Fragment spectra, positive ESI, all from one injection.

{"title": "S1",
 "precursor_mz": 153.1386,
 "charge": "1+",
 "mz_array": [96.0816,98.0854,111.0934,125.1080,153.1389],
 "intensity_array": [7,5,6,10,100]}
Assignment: Ion formula C9H17N2+; adduct and structure open. Class: Azepanes. Retention time: 12.3 min.
Peak formulas, by exact mass: 96.0816 C6H10N+ (C3H7N lost) | 125.1080 C7H13N2+ (C2H4 lost) | 153.1389 C9H17N2+ (precursor)

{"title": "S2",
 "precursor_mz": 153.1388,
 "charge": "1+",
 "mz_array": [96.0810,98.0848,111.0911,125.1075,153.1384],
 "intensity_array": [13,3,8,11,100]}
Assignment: Ion formula C9H17N2+; adduct and structure open. Retention time: 11.7 min.
Peak formulas, by exact mass: 96.0810 C6H10N+ (C3H7N lost) | 111.0911 C6H11N2+ (C3H6 lost) | 125.1075 C7H13N2+ (C2H4 lost) | 153.1384 C9H17N2+ (precursor)

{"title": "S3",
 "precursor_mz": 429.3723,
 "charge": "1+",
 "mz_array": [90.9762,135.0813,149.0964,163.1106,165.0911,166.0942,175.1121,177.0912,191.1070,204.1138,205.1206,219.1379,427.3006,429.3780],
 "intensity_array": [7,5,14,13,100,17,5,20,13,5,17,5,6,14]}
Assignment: Ion formula C29H49O2+; adduct and structure open. Retention time: 10.1 min.
Ranked candidates for C29H48O2 [M+H]+: Cc1c(C)c2c(c(C)c1O)CCC(C)(C=CCC(C)CCCC(C)CCCC(C)C)O2 0.26 | something else 0.74
Peak formulas, by exact mass: 135.0813 C9H11O+ | 149.0964 C10H13O+ | 165.0911 C10H13O2+ | 175.1121 C12H15O+ | 177.0912 C11H13O2+ | 191.1070 C12H15O2+ | 219.1379 C14H19O2+ | 429.3780 C29H49O2+ (precursor)

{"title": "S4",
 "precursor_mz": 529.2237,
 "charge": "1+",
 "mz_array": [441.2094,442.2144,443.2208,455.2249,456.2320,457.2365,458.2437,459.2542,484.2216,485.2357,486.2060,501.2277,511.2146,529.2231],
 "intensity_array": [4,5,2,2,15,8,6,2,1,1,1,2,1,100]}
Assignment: Formula only (level 4): ion C24H31FN8O3P+; adduct uncertain. Retention time: 9.1 min.
Peak formulas, by exact mass: 484.2216 C23H31N7O3P+ (CFN lost) | 529.2231 C24H31FN8O3P+ (precursor)

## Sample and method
Sample origin: Kyphosus hawaiiensis
Mass spectrometer: maXis
Preparation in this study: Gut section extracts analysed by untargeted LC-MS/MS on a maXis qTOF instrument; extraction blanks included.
Treatment: wild diet
Material: hindgut
Setting: wild-caught
Title: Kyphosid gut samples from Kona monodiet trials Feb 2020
Keywords: fish, seaweed, digestion, metabolomics
